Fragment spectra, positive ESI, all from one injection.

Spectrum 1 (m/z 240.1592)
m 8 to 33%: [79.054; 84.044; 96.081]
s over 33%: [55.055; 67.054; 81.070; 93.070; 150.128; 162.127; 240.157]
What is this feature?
Best ion formula, uncertain: C13H22NO3+. (p = 0.86). Elutes at 2.7 min.

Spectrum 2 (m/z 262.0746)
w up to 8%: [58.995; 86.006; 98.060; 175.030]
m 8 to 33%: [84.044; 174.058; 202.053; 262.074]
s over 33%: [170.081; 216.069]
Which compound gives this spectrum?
Composition C10H16NO5S+; not identified further. Class: Carboxylic acids and derivatives. (p = 0.97). Elutes at 2.6 min.
Ranked candidates for C10H17NO6S [M+H-H2O]+: O=C(O)CCCC(NC(CCS)C(=O)O)C(=O)O (0.06); CSCCC(NC(CCC(=O)O)C(=O)O)C(=O)O (0.04); none of these (0.90)

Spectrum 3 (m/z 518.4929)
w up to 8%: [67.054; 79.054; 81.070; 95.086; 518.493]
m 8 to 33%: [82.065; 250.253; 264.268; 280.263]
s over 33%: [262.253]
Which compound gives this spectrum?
Composition C34H64NO2+; not identified further. Class: Sphingolipids. (p = 1.00). Elutes at 3.8 min.

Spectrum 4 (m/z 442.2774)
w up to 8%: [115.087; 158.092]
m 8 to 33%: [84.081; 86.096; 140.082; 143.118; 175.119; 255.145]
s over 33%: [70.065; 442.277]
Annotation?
C19H36N7O5+; most likely C19H35N7O5 as [M+H]+. No structure assigned. (p = 0.99). Elutes at 2.2 min.

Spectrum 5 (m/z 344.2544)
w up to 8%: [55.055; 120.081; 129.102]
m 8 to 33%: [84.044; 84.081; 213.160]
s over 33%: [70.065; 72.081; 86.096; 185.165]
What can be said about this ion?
C17H34N3O4+; most likely C17H33N3O4 as [M+H]+. No structure assigned. (p = 0.97). Elutes at 2.5 min.

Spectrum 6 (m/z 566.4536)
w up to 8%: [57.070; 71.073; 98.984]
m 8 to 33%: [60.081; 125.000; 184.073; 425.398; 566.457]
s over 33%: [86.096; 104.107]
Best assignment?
C30H65NO6P+; most likely C30H64NO6P as [M+H]+. No structure assigned. Class: Glycerophospholipids. (p = 0.93). Elutes at 3.6 min.

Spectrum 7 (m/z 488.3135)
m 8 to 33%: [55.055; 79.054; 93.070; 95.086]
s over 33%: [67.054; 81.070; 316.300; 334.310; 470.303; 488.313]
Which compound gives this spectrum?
C25H47NO6P+; most likely C25H46NO6P as [M+H]+. No structure assigned. (p = 0.86). Elutes at 3.0 min.
Ranked candidates for C25H46NO6P [M+H]+: CCCCCC=CCC=CCC=CCC=CCCCCNCCOP(=O)(O)OCC(O)CO (in silico) (0.14); CCCCCC=CCC=CCCCCCCCCC#COCC(O)COP(=O)(O)OCCN (0.06); none of these (0.80)

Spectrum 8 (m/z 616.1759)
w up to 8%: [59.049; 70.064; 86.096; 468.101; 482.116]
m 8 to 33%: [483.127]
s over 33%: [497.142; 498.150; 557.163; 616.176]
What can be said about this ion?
No annotation. Elutes at 2.8 min.

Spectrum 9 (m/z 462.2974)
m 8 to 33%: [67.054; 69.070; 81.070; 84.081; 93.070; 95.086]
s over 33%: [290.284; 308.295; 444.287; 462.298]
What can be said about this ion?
Composition C23H45NO6P+; not identified further. (p = 0.96). Elutes at 3.0 min.

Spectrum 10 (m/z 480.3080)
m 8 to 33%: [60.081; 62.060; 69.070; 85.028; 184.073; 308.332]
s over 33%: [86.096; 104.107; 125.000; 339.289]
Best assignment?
Composition C23H47NO7P+; not identified further. Class: Glycerophospholipids. (p = 1.00). Elutes at 3.1 min.

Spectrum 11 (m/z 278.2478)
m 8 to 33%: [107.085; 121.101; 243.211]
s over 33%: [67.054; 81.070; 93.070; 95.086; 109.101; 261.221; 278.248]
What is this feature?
Composition C18H32NO+; not identified further. (p = 0.98). Elutes at 3.1 min.

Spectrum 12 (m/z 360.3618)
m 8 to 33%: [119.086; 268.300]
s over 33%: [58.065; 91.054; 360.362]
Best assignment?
C25H46N+; most likely C25H46N as [M]+. No structure assigned. (p = 0.95). Elutes at 3.1 min.
Ranked candidates for C25H46N [M]+: (4-ethylphenyl)methyl-dimethyl-tetradecylazanium, CCCCCCCCCCCCCC[N+](C)(C)Cc1ccc(CC)cc1 (0.49); Cetalkonium, CCCCCCCCCCCCCCCC[N+](C)(C)Cc1ccccc1 (0.13); none of these (0.38)

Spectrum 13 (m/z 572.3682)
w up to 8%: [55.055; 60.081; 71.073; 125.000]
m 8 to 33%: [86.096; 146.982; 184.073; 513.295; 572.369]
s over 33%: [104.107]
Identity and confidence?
C28H56NNaO7P+; most likely C28H56NO7P as [M+Na]+. No structure assigned. Class: Glycerophospholipids. (p = 0.97). Elutes at 3.2 min.

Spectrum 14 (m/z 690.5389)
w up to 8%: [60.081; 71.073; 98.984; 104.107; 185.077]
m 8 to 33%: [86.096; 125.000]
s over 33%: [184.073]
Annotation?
Lipid PC O-30:1 (C38H76NO7P, [M+H]+); chains and positions are not fixed. (p = 0.99). Elutes at 4.1 min.

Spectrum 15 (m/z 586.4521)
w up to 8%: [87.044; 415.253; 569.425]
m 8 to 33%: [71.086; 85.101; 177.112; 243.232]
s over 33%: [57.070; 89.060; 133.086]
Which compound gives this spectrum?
Composition C29H64NO10+; not identified further. (p = 1.00). Elutes at 3.1 min.

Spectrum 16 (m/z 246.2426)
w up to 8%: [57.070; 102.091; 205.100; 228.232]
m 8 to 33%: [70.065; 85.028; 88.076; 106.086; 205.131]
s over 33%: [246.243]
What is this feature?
Composition C14H32NO2+; not identified further. (p = 1.00). Elutes at 2.7 min.

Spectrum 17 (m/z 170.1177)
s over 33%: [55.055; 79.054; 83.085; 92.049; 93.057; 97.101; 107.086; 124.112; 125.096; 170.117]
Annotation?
Composition C9H16NO2+; not identified further. (p = 1.00). Elutes at 2.5 min.

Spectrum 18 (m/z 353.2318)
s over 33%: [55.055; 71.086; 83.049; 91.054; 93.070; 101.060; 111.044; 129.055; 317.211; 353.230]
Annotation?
Unknown. Elutes at 2.8 min.

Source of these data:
Source: Mus musculus
Instrument: Q Exactive
Study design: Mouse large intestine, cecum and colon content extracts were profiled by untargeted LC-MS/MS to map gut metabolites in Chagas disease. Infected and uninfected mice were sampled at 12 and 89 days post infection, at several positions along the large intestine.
Health: Chagas disease
Method: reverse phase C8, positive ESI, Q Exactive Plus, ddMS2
Material: large intestine tissue
Setting: 2.5 cm from anus
Time: 89 days post infection
Treatment: Trypanosoma cruzi infection
Data set: Mice GIMap Large-Intestine Positive
MassIVE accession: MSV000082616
